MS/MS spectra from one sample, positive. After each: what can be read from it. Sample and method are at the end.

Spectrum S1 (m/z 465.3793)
83.0868	115
85.1015	217	C6H13+
89.0595	792
90.0607	93
91.0715	36
99.1165	102	C7H15+
111.1157	80	C8H15+
113.1256	53
117.0895	45
125.1341	40
127.1500	135
133.0850	667
134.0876	38
166.0870	32
177.1119	330
183.2113	142
188.1037	37
189.0957	32
195.1219	92	C8H19O5+
227.2414	85
239.1500	130
283.1755	999	C12H27O7+ (C13H26 lost)
284.1803	70
315.2875	190	C19H39O3+ (C6H14O4 lost)
421.3555	46
463.2607	42
463.2984	46
465.3750	871	C25H53O7+ precursor
-> Ion C25H53O7+, likely [M+H]+ of C25H52O7; structure open. Retention 6.7 min.
Structure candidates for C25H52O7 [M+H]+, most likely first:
- CCCCCCCCCCCCCOCCOCCOCCOCCOCCOCCO (34%)
- CC(C)CCCCCCCCCCOCCOCCOCCOCCOCCOCCO (13%)
- other (53%)

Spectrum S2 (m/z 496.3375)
87.0979	93
95.0847	90	C7H11+
104.1053	128
120.0779	93
124.9982	195
137.1311	74
138.1380	70
149.1250	70
157.0809	74
184.0722	592	C5H15NO4P+
193.0741	83
197.0148	70
203.1832	128
218.9583	77
259.1167	86
319.1959	77
324.1988	90
337.1091	125
375.1912	86
413.1366	106
424.2961	96	C24H43NO3P+ (H8O4 lost)
427.1103	74
432.2865	86	C22H43NO5P+ (C2H8O2 lost)
434.3232	96
478.3241	93
494.2185	83
494.7583	138
496.3410	999	C24H51NO7P+ precursor
-> [M+H]+ of LPC 16:0, C24H50NO7P (rule-based lipid annotation). The spectrum gives chain length, not branching or attachment site. Retention 5.8 min.

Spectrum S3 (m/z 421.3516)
79.0582	54
83.0874	56
85.1009	148	C6H13+
89.0600	655
90.0588	53
97.1006	41	C7H13+
98.1089	42
113.1303	37
133.0851	467
134.0924	38
135.0950	61
177.1134	143
180.9893	57
183.2147	174
189.1644	44
221.0556	38
221.1381	59
227.2335	41
239.1476	885	C10H23O6+ (C13H26 lost)
269.2870	41
271.2620	76	C17H35O2+ (C6H14O4 lost)
337.1099	60
355.2807	136
364.3340	53
374.7525	39
377.3221	47
419.2716	48
421.3509	999	C23H49O6+ precursor
-> Ion C23H49O6+, likely [M+H]+ of C23H48O6; structure open. Class: Organooxygen compounds. Retention 6.8 min.
Structure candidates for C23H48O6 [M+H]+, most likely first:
- 2-[2-[2-[2-(2-tridecoxyethoxy)ethoxy]ethoxy]ethoxy]ethanol, CCCCCCCCCCCCCOCCOCCOCCOCCOCCO (46%)
- CC(C)CC(C)CC(C)CC(C)COCCOCCOCCOCCOCCO (4%)
- CC(C)CC(C)CCCC(C)CCOCCOCCOCCOCCOCCO (3%)
- other (47%)

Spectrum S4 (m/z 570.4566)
85.1022	44
87.0418	12
89.0595	205	C4H9O2+
90.0608	12
99.1182	15
113.1324	24	C8H17+
117.0905	15
127.1513	15
133.0857	158	C6H13O3+
134.0864	20
177.1116	109	C8H17O4+
178.1126	23
183.2116	21
195.1219	13
221.1384	21	C10H21O5+
265.1608	12
271.2612	32	C17H35O2+
283.1781	14
309.1872	12
315.2899	22
371.2256	77	C16H35O9+ (C13H29N lost)
465.3708	12
509.4039	12
553.4313	477	C29H61O9+ (NH3 lost)
554.4332	163
555.4431	46
567.3456	16
570.4586	999	C29H64NO9+ precursor
-> Ion C29H64NO9+, likely [M+NH4]+ of C29H60O9; structure open. Class: Organooxygen compounds. Retention 6.7 min.
Structure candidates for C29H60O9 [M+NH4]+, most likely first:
- CCCCCCCCCCCCCOCCOCCOCCOCCOCCOCCOCCOCCO (33%)
- CC(C)CCCCCCCCCCOCCOCCOCCOCCOCCOCCOCCOCCO (7%)
- other (60%)

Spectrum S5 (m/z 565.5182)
81.0690	129	C6H9+
85.0998	102
101.0614	90
119.0869	108
135.1136	129
139.1134	93
149.1280	93
151.1364	90
185.1541	135	C11H21O2+
193.0498	90
207.0991	150
207.1333	217
217.0795	87
224.2014	108
247.2419	289	C18H31+
265.2517	999	C18H33O+
266.1513	117
266.2621	289
283.2036	93
283.2638	954	C18H35O2+
284.2658	153
362.9342	96
454.0587	99
483.8176	99
529.5123	138
562.3409	129
563.3621	123
563.4404	150
-> Ion formula C36H69O4+; adduct and structure open. Retention 7.7 min.

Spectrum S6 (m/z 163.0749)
95.0463	27
105.0334	764	C7H5O+ (C3H6O lost)
106.0350	56
135.1092	44
163.0744	999	C10H11O2+ precursor
-> Ion formula C10H11O2+; adduct and structure open. Possibly formed in the source. Retention 5.8 min.

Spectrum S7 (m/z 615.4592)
89.0605	24
99.0098	11
119.0864	12
121.0671	10
133.0858	44
167.0958	13
173.1190	11
221.1358	11
225.1156	12
247.2140	14
292.2400	11
319.1767	36
319.2241	999	C18H32NaO3+
320.2309	198
321.2368	16
337.1061	35
341.2057	19
368.3411	11
420.3378	13
423.7103	11
432.3674	15
477.1833	11
573.3439	13
585.3640	11
597.4281	15
612.4695	22
613.3717	21
613.4756	14
-> Ion formula C36H64NaO6+; adduct and structure open. Retention 6.3 min.

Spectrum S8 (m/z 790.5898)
83.0866	15
83.8989	11
85.1014	44	C6H13+
87.0433	41	C4H7O2+
89.0597	112	C4H9O2+
90.0642	12
99.1146	33
111.1195	13
113.1342	13
117.0915	15	C6H13O2+
127.1496	18
133.0860	157	C6H13O3+
135.1003	13	C6H15O3+
161.1132	19
177.1145	120	C11H15NO+•
183.2105	24	C13H27+
184.2151	15
221.1385	27	C10H21O5+
227.2502	14
554.0892	14
773.5632	80	C39H81O14+ (NH3 lost)
774.5718	39
775.5662	23
776.6066	14
787.4960	18
787.5771	23
788.5637	13
790.5876	999	C39H84NO14+ precursor
-> Ion formula C39H84NO14+; adduct and structure open. Class: Organooxygen compounds. Retention 6.6 min.

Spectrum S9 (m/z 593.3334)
121.0698	12
180.1019	260	C10H14NO2+
181.1049	29
198.0750	15
199.1175	12
217.0936	12
227.1141	16
229.1400	11
242.1439	25
249.1523	13
259.1386	16
273.1596	49	C16H21N2O2+
274.1618	11
286.1419	17
301.0457	14
301.1538	999	C17H21N2O3+
302.1554	234
303.1601	46
305.1386	12
305.1825	157
306.1820	13
306.2023	20
365.1369	17
590.3519	11
590.3997	12
591.3372	12
591.3872	21
593.3334	170	C33H45N4O6+ precursor
-> Ion formula C33H45N4O6+; adduct and structure open. Class: Tetrapyrroles and derivatives. Retention 6.0 min.

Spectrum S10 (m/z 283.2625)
81.0697	173	C6H9+
83.0856	304	C6H11+
85.1010	316	C6H13+ (C12H22O2 lost)
95.0852	232	C7H11+ (C11H24O2 lost)
97.0651	172	C6H9O+ (C12H26O lost)
97.1008	328	C7H13+ (C11H22O2 lost)
109.1004	177	C8H13+ (C10H22O2 lost)
111.0806	173	C7H11O+ (C11H24O lost)
111.1168	166	C8H15+ (C10H20O2 lost)
121.1007	227	C9H13+ (C9H22O2 lost)
125.0956	261	C8H13O+ (C10H22O lost)
129.0905	178	C7H13O2+ (C11H22 lost)
135.1163	352	C10H15+ (C8H20O2 lost)
139.1117	277	C9H15O+ (C9H20O lost)
149.1316	342	C11H17+ (C7H18O2 lost)
153.1264	288	C10H17O+ (C8H18O lost)
163.1480	223
167.1422	245	C11H19O+ (C7H16O lost)
171.1367	145	C10H19O2+ (C8H16 lost)
177.1634	207
181.1579	187	C12H21O+ (C6H14O lost)
191.1791	144
195.1743	181	C13H23O+ (C5H12O lost)
247.2423	867	C18H31+ (2 H2O lost)
248.2464	167
265.2516	999	C18H33O+ (H2O lost)
266.2555	204
283.2622	200	C18H35O2+ precursor
-> Ion formula C18H35O2+; adduct and structure open. Retention 6.4 min.

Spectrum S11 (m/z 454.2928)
79.0527	43
93.0670	55
97.1017	44	C7H13+
149.0891	56
155.0102	123	C3H8O5P+
157.1009	41	C12H13+
163.0759	58	C10H11O2+
201.1623	43	C15H21+
209.1319	43	C16H17+
216.0672	56
257.1262	43
266.2505	44
275.1940	48
280.1910	48
282.2775	104	C18H36NO+ (C3H9O6P lost)
283.2869	95
289.0941	46
313.2727	999	C19H37O3+ (C2H8NO4P lost)
314.2685	60	C18H36NO3+ (C3H9O4P lost)
346.0860	58
357.1476	66
363.2736	44
390.1521	63
393.2322	99
436.2794	72	C21H43NO6P+ (H2O lost)
439.7518	44
451.2999	60
454.2929	244	C21H45NO7P+ precursor
-> Lipid: LPE 16:0 (C21H44NO7P, [M+H]+). Retention 5.7 min.

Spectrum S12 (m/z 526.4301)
85.1016	24
89.0595	359
97.1000	28
99.1150	21
107.0703	18
113.1332	47
127.1500	40
133.0862	372
177.1147	168
183.2111	49	C13H27+
195.1272	20
221.1324	55
227.2351	25
239.1514	28
265.1642	35
271.2714	18
283.1731	25
315.2915	48
327.1995	272	C14H31O8+ (C13H29N lost)
328.2042	29
421.3557	20
465.3745	32
509.2180	16
509.4050	999	C27H57O8+ (NH3 lost)
510.4094	249
511.3662	20
511.4149	56
526.4323	920	C27H60NO8+ precursor
-> Ion C27H60NO8+, likely [M+NH4]+ of C27H56O8; structure open. Class: Organooxygen compounds. Retention 6.7 min.
Structure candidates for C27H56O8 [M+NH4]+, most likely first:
- CCCCCCCCCCCCCOCCOCCOCCOCCOCCOCCOCCO (23%)
- CC(C)CCCCCCCCCCOCCOCCOCCOCCOCCOCCOCCO (16%)
- other (61%)

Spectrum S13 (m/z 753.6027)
121.1022	36
133.0856	28
135.1151	62
149.1320	93	C11H17+
151.1131	21
151.1463	27
163.1485	54	C12H19+
169.1208	36
177.1644	26
181.1231	30
191.1827	26
195.1369	76	C12H19O2+
209.1550	32
223.1702	24
235.1700	40
249.1838	41	C16H25O2+
263.1991	49	C17H27O2+
323.2690	69
341.2827	143	C24H37O+
357.2745	22
359.2940	999	C24H39O2+
360.2974	243
361.3011	34
749.4491	76
749.9525	337
750.4505	218
750.9600	103
751.4766	33
-> Ion formula C48H81O6+; adduct and structure open. Class: Steroids and steroid derivatives. Retention 6.1 min.

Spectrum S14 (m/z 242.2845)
85.1010	107	C6H13+ (C10H23N lost)
90.9769	18
107.9693	38
124.1186	22
125.0953	15
127.1481	24	C9H19+ (C7H17N lost)
142.0824	20
155.0093	15
198.2215	18	C13H28N+ (C3H8 lost)
228.1147	14
242.2846	999	C16H36N+ precursor
-> Ion formula C16H36N+; adduct and structure open. Retention 10.5 min.

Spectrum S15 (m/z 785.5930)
135.1167	22
147.1164	13
161.1317	17
163.1459	17
175.1476	20
181.1226	16
195.1371	32
201.1653	14
215.1798	26
221.1534	20
229.1943	21
235.1696	14
243.2095	18
247.1685	30
261.1856	20
275.1997	19
321.2575	16
339.2681	48	C24H35O+
340.2680	14
357.2786	999	C24H37O2+
358.2814	273
359.2830	34
375.2888	175	C24H39O3+
376.2928	55
393.3017	24
767.5794	28
768.5826	15
785.5930	111	C48H81O8+ precursor
-> Ion formula C48H81O8+; adduct and structure open. Retention 5.3 min.
Structure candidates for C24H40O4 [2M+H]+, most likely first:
- ChenoDeoxyCholic acid, CC(CCC(=O)O)C1CCC2C3C(O)CC4CC(O)CCC4(C)C3CCC12C (30%)
- Hyodeoxycholic acid, CC(CCC(=O)O)C1CCC2C3CC(O)C4CC(O)CCC4(C)C3CCC12C (6%)
- other (64%)

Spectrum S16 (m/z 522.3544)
79.0531	18	C6H7+
86.0962	26	C5H12N+
104.1081	143
147.1165	18	C11H15+
164.9282	33
168.9753	20
184.0138	27
184.0746	382	C12H10NO+
185.0816	32
225.2247	21
234.0332	21
243.1823	31
285.1414	19
303.2230	19
315.1901	19
318.2209	18
337.1062	27
340.2879	21
367.2484	25
465.3015	20
470.2519	21
501.1858	21
502.3810	19
504.3429	61	C26H51NO6P+ (H2O lost)
505.3244	29
519.3004	27
520.3343	33
522.3570	999	C26H53NO7P+ precursor
-> Ion formula C26H53NO7P+; adduct and structure open. Class: Glycerophospholipids. Retention 5.9 min.

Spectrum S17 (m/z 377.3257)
85.1021	90
89.0596	386
91.0716	16
97.0997	20
99.1197	62
107.0701	98	C4H11O3+
113.1312	71
127.1483	94	C9H19+
128.1547	21
133.0855	305
134.0889	36
135.1213	27
139.1476	19
141.1249	19
141.1644	27
147.1181	16
151.0956	47	C6H15O4+
177.1144	75
178.1136	19
183.2096	45	C13H27+ (C8H18O5 lost)
195.0815	18
195.1222	999	C8H19O5+ (C13H26 lost)
196.1286	64
339.2072	17
361.3121	18
366.6889	24
375.2491	47
377.3272	663	C21H45O5+ precursor
-> Ion C21H45O5+, likely [M+H]+ of C21H44O5; structure open. Class: Organooxygen compounds. Retention 6.7 min.
Structure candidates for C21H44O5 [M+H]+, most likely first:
- 2-[2-[2-(2-tridecoxyethoxy)ethoxy]ethoxy]ethanol, CCCCCCCCCCCCCOCCOCCOCCOCCO (43%)
- 2-[2-[2-[2-(11-methyldodecoxy)ethoxy]ethoxy]ethoxy]ethanol, CC(C)CCCCCCCCCCOCCOCCOCCOCCO (5%)
- other (52%)

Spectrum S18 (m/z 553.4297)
83.0866	39
85.0997	106
87.0483	50
89.0592	735	C4H9O2+
99.1150	98
111.1093	45
113.1331	119	C8H17+
117.0903	96	C6H13O2+
127.1474	137	C9H19+
128.1533	43
133.0862	892	C6H13O3+
134.0896	165
161.1169	91	C8H17O3+
177.1115	374	C8H17O4+
183.2086	87
221.1404	111
227.2405	58
265.1649	120	C12H25O6+
271.2630	135	C17H35O2+
309.1811	50
315.2887	250	C19H39O3+
371.2292	266
372.2302	76
373.2390	37
454.8157	39
465.3794	50	C25H53O7+ (C4H8O2 lost)
551.3253	54
553.4295	999	C29H61O9+ precursor
-> Ion C29H61O9+, likely [M+H]+ of C29H60O9; structure open. Class: Organooxygen compounds. Retention 6.6 min.
Structure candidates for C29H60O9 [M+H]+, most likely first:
- CCCCCCCCCCCCCOCCOCCOCCOCCOCCOCCOCCOCCO (36%)
- CC(C)CCCCCCCCCCOCCOCCOCCOCCOCCOCCOCCOCCO (5%)
- other (59%)

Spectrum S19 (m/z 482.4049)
85.1011	39
89.0593	264
90.0626	19
99.1174	45	C7H15+
113.1320	25
127.1436	18
133.0859	170
134.0907	27
177.1120	128
183.2088	37
221.1399	29
227.2334	33
239.1489	24
271.2640	70
283.1267	20
283.1738	255	C12H27O7+ (C13H29N lost)
284.1736	36
315.2917	21
316.2938	13
344.2189	14
377.3301	25
421.3479	14
465.3787	999	C25H53O7+ (NH3 lost)
466.3150	16
466.3813	247
467.3854	47
479.3034	15
482.4037	387	C25H56NO7+ precursor
-> Ion C25H56NO7+, likely [M+NH4]+ of C25H52O7; structure open. Class: Organooxygen compounds. Retention 6.7 min.
Structure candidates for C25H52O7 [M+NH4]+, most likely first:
- CCCCCCCCCCCCCOCCOCCOCCOCCOCCOCCO (33%)
- CC(C)CCCCCCCCCCOCCOCCOCCOCCOCCOCCO (15%)
- other (52%)

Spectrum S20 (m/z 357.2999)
81.0708	74
83.0851	187	C6H11+
85.1016	67	C6H13+
95.0862	171	C7H11+
97.0637	43	C6H9O+
97.1006	111	C7H13+
107.0853	45	C8H11+
109.1019	126
111.1168	60	C8H15+
121.0998	155
123.1167	106	C9H15+
125.0971	37
125.1305	42
135.1171	271	C10H15+
149.1305	68
150.1324	40
163.1494	53
165.1642	83	C12H21+ (C9H20O4 lost)
205.1956	55
247.2432	345
265.2521	999	C18H33O+ (C3H8O3 lost)
266.2551	231
267.2636	46
283.2616	133	C18H35O2+ (C3H6O2 lost)
284.2729	56
339.2463	42
339.2893	501	C21H39O3+ (H2O lost)
355.2814	107
-> Lipid MG 18:1 (C21H40O4, [M+H]+), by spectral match. Double-bond position and branching are not determined. Retention 7.1 min.

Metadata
Sample origin: Homo sapiens
Mass spectrometer: maXis
Study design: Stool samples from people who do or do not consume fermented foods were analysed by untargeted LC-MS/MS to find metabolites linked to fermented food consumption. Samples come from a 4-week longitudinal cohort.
Sample: material: feces
Project: Danone fermentation study
Repository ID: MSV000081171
